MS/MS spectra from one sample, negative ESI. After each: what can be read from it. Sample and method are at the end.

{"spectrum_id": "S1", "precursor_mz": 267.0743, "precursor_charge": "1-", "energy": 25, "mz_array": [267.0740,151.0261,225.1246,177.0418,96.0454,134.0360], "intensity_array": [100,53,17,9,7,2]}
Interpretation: Ion C10H11N4O5-, likely [M-H]- of C10H12N4O5; structure open. Class: Purine nucleosides.
Peak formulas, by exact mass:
  m/z 267.0740 precursor
  m/z 177.0418 C7H5N4O2- (loss of C3H6O3)
  m/z 151.0261 C5H3N4O2- (loss of C5H8O3)
  m/z 134.0360 C6H4N3O- (loss of C4H7NO4)
  m/z 96.0454 C5H6NO- (loss of C5H5N3O4)
Ranked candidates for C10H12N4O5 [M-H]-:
  O=c1[nH]c(=O)c2ncn(C3CC(O)C(CO)O3)c2[nH]1 13%
  xanthosine, O=c1nc(O)c2c(ncn2C2CC(O)C(CO)O2)[nH]1 11%
  O=c1[nH]c2ncn(C3CC(O)C(CO)O3)c(=O)c2[nH]1 4%
  not listed 72%

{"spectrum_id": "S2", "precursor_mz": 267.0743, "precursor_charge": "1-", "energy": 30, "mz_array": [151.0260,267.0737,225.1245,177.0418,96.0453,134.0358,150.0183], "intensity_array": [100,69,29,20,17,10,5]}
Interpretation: Ion C10H11N4O5-, likely [M-H]- of C10H12N4O5; structure open. Class: Purine nucleosides.
Peak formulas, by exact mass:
  m/z 267.0737 precursor
  m/z 177.0418 C7H5N4O2- (loss of C3H6O3)
  m/z 151.0260 C5H3N4O2- (loss of C5H8O3)
  m/z 134.0358 C6H4N3O- (loss of C4H7NO4)
  m/z 96.0453 C5H6NO- (loss of C5H5N3O4)
Ranked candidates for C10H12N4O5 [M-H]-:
  O=c1[nH]c(=O)c2ncn(C3CC(O)C(CO)O3)c2[nH]1 13%
  xanthosine, O=c1nc(O)c2c(ncn2C2CC(O)C(CO)O2)[nH]1 11%
  O=c1[nH]c2ncn(C3CC(O)C(CO)O3)c(=O)c2[nH]1 4%
  not listed 72%

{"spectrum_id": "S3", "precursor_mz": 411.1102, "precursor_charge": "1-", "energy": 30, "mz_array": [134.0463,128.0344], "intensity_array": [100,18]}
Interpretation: Ion C15H19N6O6S-, likely [M-H]- of C15H20N6O6S; structure open. Class: 5'-deoxyribonucleosides.
Peak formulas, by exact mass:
  m/z 128.0344 C5H6NO3-

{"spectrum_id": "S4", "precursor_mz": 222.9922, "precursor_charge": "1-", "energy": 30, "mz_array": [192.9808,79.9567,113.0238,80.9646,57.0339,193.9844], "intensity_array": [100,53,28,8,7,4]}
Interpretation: Ion C6H7O7S-, likely [M-H]- of C6H8O7S; structure open.
Peak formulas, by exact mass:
  m/z 192.9808 C5H5O6S- (loss of CH2O)
  m/z 113.0238 C5H5O3- (loss of CH2O4S)
  m/z 80.9646 HO3S- (loss of C6H6O4)
  m/z 57.0339 C3H5O- (loss of C3H2O6S)

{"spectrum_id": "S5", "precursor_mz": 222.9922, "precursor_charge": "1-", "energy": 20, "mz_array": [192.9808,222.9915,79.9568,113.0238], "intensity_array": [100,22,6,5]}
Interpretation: Ion formula C6H7O7S-; adduct and structure open.
Peak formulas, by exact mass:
  m/z 222.9915 precursor
  m/z 192.9808 C5H5O6S- (loss of CH2O)
  m/z 113.0238 C5H5O3- (loss of CH2O4S)

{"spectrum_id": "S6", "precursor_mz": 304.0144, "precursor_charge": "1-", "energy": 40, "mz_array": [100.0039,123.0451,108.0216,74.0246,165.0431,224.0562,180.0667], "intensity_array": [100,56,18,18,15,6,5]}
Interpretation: Ion C10H10NO8S-, likely [M-H]- of C10H11NO8S; structure open. Class: Carboxylic acids and derivatives.
Peak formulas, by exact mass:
  m/z 224.0562 C10H10NO5- (loss of SO3)
  m/z 180.0667 C9H10NO3- (loss of CO5S)
  m/z 165.0431 C8H7NO3-•
  m/z 123.0451 C7H7O2- (loss of C3H3NO6S)
  m/z 108.0216 C6H4O2-•
  m/z 100.0039 C3H2NO3-
  m/z 74.0246 C2H4NO2-
Ranked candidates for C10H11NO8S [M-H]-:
  COc1cc(C(=O)NCC(=O)O)ccc1OS(=O)(=O)O (in silico) 20%
  not listed 80%

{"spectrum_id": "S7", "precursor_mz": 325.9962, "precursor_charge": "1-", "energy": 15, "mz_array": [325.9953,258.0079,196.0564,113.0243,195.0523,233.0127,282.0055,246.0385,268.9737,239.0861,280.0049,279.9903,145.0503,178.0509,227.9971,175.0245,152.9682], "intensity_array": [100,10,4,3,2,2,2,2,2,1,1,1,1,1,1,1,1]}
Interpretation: Ion formula C10H9NNaO8S-; adduct and structure open. Class: Carboxylic acids and derivatives. Another ion of the same compound would help confirm this.
Peak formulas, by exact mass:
  m/z 325.9953 precursor
  m/z 282.0055 C9H9NNaO6S- (loss of CO2)
  m/z 279.9903 C9H7NNaO6S- (loss of CH2O2)
  m/z 268.9737 C8H6NaO7S- (loss of C2H3NO)
  m/z 258.0079 C9H8NO6S- (loss of CHNaO2)
  m/z 246.0385 C10H9NNaO5- (loss of SO3)
  m/z 233.0127 C8H9O6S- (loss of C2NNaO2)
  m/z 227.9971 C8H6NO5S- (loss of C2H3NaO3)
  m/z 195.0523 C9H9NO4-•
  m/z 178.0509 C9H8NO3- (loss of CHNaO5S)
  m/z 175.0245 C6H7O6- (loss of C4H2NNaO2S)
  m/z 152.9682 C2HO8- (loss of C8H8NNaS)
  m/z 113.0243 C5H5O3-

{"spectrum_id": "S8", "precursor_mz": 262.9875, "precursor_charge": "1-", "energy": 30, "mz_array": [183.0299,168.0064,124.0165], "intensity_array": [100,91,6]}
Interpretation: Ion C8H7O8S-, likely [M-H]- of C8H8O8S; structure open. Class: Benzene and substituted derivatives.
Peak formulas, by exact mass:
  m/z 183.0299 C8H7O5- (loss of SO3)
  m/z 168.0064 C7H4O5-•
Ranked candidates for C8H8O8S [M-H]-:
  3-hydroxy-5-methoxy-4-(sulfooxy)benzoic acid, COc1cc(C(=O)O)cc(O)c1OS(=O)(=O)O 30%
  Methylgallic O-sulfate, COc1c(O)cc(C(=O)O)cc1OS(=O)(=O)O 19%
  4-hydroxy-3-methoxy-5-sulfooxybenzoic acid, COc1cc(C(=O)O)cc(OS(=O)(=O)O)c1O 11%
  not listed 40%

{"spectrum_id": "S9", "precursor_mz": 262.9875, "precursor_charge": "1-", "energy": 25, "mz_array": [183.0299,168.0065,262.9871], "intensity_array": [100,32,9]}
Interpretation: Ion C8H7O8S-, likely [M-H]- of C8H8O8S; structure open. Class: Benzene and substituted derivatives.
Peak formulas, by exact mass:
  m/z 262.9871 precursor
  m/z 183.0299 C8H7O5- (loss of SO3)
  m/z 168.0065 C7H4O5-•
Ranked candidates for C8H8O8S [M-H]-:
  3-hydroxy-5-methoxy-4-(sulfooxy)benzoic acid, COc1cc(C(=O)O)cc(O)c1OS(=O)(=O)O 30%
  Methylgallic O-sulfate, COc1c(O)cc(C(=O)O)cc1OS(=O)(=O)O 19%
  4-hydroxy-3-methoxy-5-sulfooxybenzoic acid, COc1cc(C(=O)O)cc(OS(=O)(=O)O)c1O 11%
  not listed 40%

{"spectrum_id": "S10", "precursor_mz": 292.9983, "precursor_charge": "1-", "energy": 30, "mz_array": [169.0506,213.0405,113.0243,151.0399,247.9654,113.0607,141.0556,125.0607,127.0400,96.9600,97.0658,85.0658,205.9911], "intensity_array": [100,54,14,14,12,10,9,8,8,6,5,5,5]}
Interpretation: Ion C9H9O9S-, likely [M-H]- of C9H10O9S; structure open.
Peak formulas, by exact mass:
  m/z 213.0405 C9H9O6- (loss of SO3)
  m/z 169.0506 C8H9O4- (loss of CO5S)
  m/z 151.0399 C8H7O3- (loss of CH2O6S)
  m/z 141.0556 C7H9O3- (loss of C2O6S)
  m/z 127.0400 C6H7O3- (loss of C3H2O6S)
  m/z 125.0607 C7H9O2- (loss of C2O7S)
  m/z 113.0607 C6H9O2- (loss of C3O7S)
  m/z 113.0243 C5H5O3- (loss of C4H4O6S)
  m/z 97.0658 C6H9O- (loss of C3O8S)
  m/z 96.9600 HO4S- (loss of C9H8O5)

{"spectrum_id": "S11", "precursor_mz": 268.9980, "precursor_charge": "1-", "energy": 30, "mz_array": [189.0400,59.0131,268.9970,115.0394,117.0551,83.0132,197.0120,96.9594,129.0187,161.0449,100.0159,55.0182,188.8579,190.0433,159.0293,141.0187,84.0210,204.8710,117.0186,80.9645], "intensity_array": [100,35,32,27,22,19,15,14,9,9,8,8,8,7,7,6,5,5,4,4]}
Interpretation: Ion C7H9O9S-, likely [M-H]- of C7H10O9S; structure open.
Peak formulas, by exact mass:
  m/z 268.9970 precursor
  m/z 197.0120 C5H9O6S- (loss of C2O3)
  m/z 189.0400 C7H9O6- (loss of SO3)
  m/z 161.0449 C6H9O5- (loss of CO4S)
  m/z 159.0293 C6H7O5- (loss of CH2O4S)
  m/z 141.0187 C6H5O4- (loss of CH4O5S)
  m/z 129.0187 C5H5O4- (loss of C2H4O5S)
  m/z 117.0551 C5H9O3- (loss of C2O6S)
  m/z 117.0186 C4H5O4- (loss of C3H4O5S)
  m/z 115.0394 C5H7O3- (loss of C2H2O6S)
  m/z 96.9594 HO4S- (loss of C7H8O5)
  m/z 83.0132 C4H3O2- (loss of C3H6O7S)
  m/z 80.9645 HO3S- (loss of C7H8O6)
  m/z 59.0131 C2H3O2-
  m/z 55.0182 C3H3O-

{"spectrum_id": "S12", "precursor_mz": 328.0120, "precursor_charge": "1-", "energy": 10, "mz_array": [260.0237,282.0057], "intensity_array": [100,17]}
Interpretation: Ion formula C10H11NNaO8S-; adduct and structure open. Class: Organic sulfuric acids and derivatives. Another ion of the same compound would help confirm this.
Peak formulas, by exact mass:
  m/z 282.0057 C9H9NNaO6S- (loss of CH2O2)
  m/z 260.0237 C9H10NO6S- (loss of CHNaO2)

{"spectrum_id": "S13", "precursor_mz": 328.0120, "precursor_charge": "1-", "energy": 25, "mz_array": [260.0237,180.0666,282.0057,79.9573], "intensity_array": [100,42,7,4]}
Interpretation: Ion formula C10H11NNaO8S-; adduct and structure open. Class: Organic sulfuric acids and derivatives. Another ion of the same compound would help confirm this.
Peak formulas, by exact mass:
  m/z 282.0057 C9H9NNaO6S- (loss of CH2O2)
  m/z 260.0237 C9H10NO6S- (loss of CHNaO2)
  m/z 180.0666 C9H10NO3- (loss of CHNaO5S)

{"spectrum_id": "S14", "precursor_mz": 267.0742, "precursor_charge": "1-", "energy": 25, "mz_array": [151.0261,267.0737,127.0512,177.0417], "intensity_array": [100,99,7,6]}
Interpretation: Ion C10H11N4O5-, likely [M-H]- of C10H12N4O5; structure open.
Peak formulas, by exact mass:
  m/z 267.0737 precursor
  m/z 177.0417 C7H5N4O2- (loss of C3H6O3)
  m/z 151.0261 C5H3N4O2- (loss of C5H8O3)
  m/z 127.0512 C5H7N2O2- (loss of C5H4N2O3)
Ranked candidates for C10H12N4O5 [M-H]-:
  O=c1[nH]c(=O)c2ncn(C3CC(O)C(CO)O3)c2[nH]1 15%
  xanthosine, O=c1nc(O)c2c(ncn2C2CC(O)C(CO)O2)[nH]1 4%
  not listed 81%

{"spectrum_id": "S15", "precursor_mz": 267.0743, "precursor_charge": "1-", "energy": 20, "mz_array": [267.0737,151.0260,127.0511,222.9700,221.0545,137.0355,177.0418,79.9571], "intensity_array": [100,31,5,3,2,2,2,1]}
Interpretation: Ion C10H11N4O5-, likely [M-H]- of C10H12N4O5; structure open.
Peak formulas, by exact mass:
  m/z 267.0737 precursor
  m/z 177.0418 C7H5N4O2- (loss of C3H6O3)
  m/z 151.0260 C5H3N4O2- (loss of C5H8O3)
  m/z 137.0355 C6H5N2O2- (loss of C4H6N2O3)
  m/z 127.0511 C5H7N2O2- (loss of C5H4N2O3)
Ranked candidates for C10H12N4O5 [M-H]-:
  O=c1[nH]c(=O)c2ncn(C3CC(O)C(CO)O3)c2[nH]1 15%
  xanthosine, O=c1nc(O)c2c(ncn2C2CC(O)C(CO)O2)[nH]1 4%
  not listed 81%

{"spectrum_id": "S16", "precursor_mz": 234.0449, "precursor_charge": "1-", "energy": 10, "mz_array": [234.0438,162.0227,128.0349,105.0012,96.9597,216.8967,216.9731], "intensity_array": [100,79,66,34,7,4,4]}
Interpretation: Ion formula C8H12NO5S-; adduct and structure open. Class: Carboxylic acids and derivatives.
Peak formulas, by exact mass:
  m/z 234.0438 precursor
  m/z 162.0227 C5H8NO3S- (loss of C3H4O2)
  m/z 128.0349 C5H6NO3- (loss of C3H6O2S)
  m/z 105.0012 C3H5O2S- (loss of C5H7NO3)
  m/z 96.9597 HO4S- (loss of C8H11NO)

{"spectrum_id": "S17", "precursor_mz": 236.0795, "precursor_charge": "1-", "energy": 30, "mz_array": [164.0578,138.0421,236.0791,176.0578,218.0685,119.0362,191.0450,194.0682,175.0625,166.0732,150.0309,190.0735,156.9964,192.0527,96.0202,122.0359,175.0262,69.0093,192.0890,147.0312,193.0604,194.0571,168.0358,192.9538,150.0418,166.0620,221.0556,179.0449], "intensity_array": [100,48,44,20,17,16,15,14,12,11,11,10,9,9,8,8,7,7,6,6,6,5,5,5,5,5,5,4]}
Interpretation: Ion formula C9H10N5O3-; adduct and structure open.
Peak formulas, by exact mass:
  m/z 236.0791 precursor
  m/z 218.0685 C9H8N5O2- (loss of H2O)
  m/z 194.0682 C7H8N5O2- (loss of C2H2O)
  m/z 194.0571 C8H8N3O3- (loss of CH2N2)
  m/z 192.0890 C8H10N5O- (loss of CO2)
  m/z 192.0527 C7H6N5O2- (loss of C2H4O)
  m/z 190.0735 C8H8N5O- (loss of CH2O2)
  m/z 176.0578 C7H6N5O- (loss of C2H4O2)
  m/z 175.0625 C8H7N4O- (loss of CH3NO2)
  m/z 166.0732 C6H8N5O- (loss of C3H2O2)
  m/z 164.0578 C6H6N5O- (loss of C3H4O2)
  m/z 150.0418 C5H4N5O- (loss of C4H6O2)
  m/z 150.0309 C6H4N3O2- (loss of C3H6N2O)
  m/z 122.0359 C5H4N3O- (loss of C4H6N2O2)
  m/z 119.0362 C5H3N4- (loss of C4H7NO3)
  m/z 96.0202 C3H2N3O- (loss of C6H8N2O2)
  m/z 69.0093 C2HN2O- (loss of C7H9N3O2)

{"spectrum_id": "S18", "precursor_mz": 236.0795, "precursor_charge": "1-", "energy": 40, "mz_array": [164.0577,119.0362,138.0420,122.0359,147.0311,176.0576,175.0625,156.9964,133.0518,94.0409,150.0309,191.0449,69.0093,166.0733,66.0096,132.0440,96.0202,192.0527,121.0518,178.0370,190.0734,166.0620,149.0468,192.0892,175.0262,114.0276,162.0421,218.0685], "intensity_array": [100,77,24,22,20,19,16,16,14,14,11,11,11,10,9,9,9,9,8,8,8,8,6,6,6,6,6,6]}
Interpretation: Ion formula C9H10N5O3-; adduct and structure open.
Peak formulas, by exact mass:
  m/z 218.0685 C9H8N5O2- (loss of H2O)
  m/z 192.0892 C8H10N5O- (loss of CO2)
  m/z 192.0527 C7H6N5O2- (loss of C2H4O)
  m/z 190.0734 C8H8N5O- (loss of CH2O2)
  m/z 178.0370 C6H4N5O2- (loss of C3H6O)
  m/z 176.0576 C7H6N5O- (loss of C2H4O2)
  m/z 175.0625 C8H7N4O- (loss of CH3NO2)
  m/z 166.0733 C6H8N5O- (loss of C3H2O2)
  m/z 164.0577 C6H6N5O- (loss of C3H4O2)
  m/z 162.0421 C6H4N5O- (loss of C3H6O2)
  m/z 150.0309 C6H4N3O2- (loss of C3H6N2O)
  m/z 149.0468 C6H5N4O- (loss of C3H5NO2)
  m/z 133.0518 C6H5N4- (loss of C3H5NO3)
  m/z 122.0359 C5H4N3O- (loss of C4H6N2O2)
  m/z 121.0518 C5H5N4- (loss of C4H5NO3)
  m/z 119.0362 C5H3N4- (loss of C4H7NO3)
  m/z 96.0202 C3H2N3O- (loss of C6H8N2O2)
  m/z 94.0409 C4H4N3- (loss of C5H6N2O3)
  m/z 69.0093 C2HN2O- (loss of C7H9N3O2)

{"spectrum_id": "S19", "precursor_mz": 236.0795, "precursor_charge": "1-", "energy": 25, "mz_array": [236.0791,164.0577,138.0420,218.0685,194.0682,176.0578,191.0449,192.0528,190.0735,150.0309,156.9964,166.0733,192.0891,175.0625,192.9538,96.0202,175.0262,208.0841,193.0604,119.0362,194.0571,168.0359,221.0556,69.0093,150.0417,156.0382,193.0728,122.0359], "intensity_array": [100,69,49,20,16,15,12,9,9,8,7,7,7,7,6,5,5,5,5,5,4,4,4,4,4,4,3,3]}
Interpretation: Ion formula C9H10N5O3-; adduct and structure open.
Peak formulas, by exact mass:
  m/z 236.0791 precursor
  m/z 218.0685 C9H8N5O2- (loss of H2O)
  m/z 208.0841 C8H10N5O2- (loss of CO)
  m/z 194.0682 C7H8N5O2- (loss of C2H2O)
  m/z 194.0571 C8H8N3O3- (loss of CH2N2)
  m/z 193.0728 C8H9N4O2- (loss of HNCO)
  m/z 192.0891 C8H10N5O- (loss of CO2)
  m/z 192.0528 C7H6N5O2- (loss of C2H4O)
  m/z 190.0735 C8H8N5O- (loss of CH2O2)
  m/z 176.0578 C7H6N5O- (loss of C2H4O2)
  m/z 175.0625 C8H7N4O- (loss of CH3NO2)
  m/z 166.0733 C6H8N5O- (loss of C3H2O2)
  m/z 164.0577 C6H6N5O- (loss of C3H4O2)
  m/z 150.0417 C5H4N5O- (loss of C4H6O2)
  m/z 150.0309 C6H4N3O2- (loss of C3H6N2O)
  m/z 122.0359 C5H4N3O- (loss of C4H6N2O2)
  m/z 119.0362 C5H3N4- (loss of C4H7NO3)
  m/z 96.0202 C3H2N3O- (loss of C6H8N2O2)
  m/z 69.0093 C2HN2O- (loss of C7H9N3O2)

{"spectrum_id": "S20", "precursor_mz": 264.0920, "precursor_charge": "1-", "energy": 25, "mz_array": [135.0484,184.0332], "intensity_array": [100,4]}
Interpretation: Ion C10H18NO5S-, likely [M-H]- of C10H19NO5S; structure open. Class: Carboxylic acids and derivatives.
Peak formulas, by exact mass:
  m/z 135.0484 C5H11O2S- (loss of C5H7NO3)

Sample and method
Species named by the depositors: Homo sapiens
Data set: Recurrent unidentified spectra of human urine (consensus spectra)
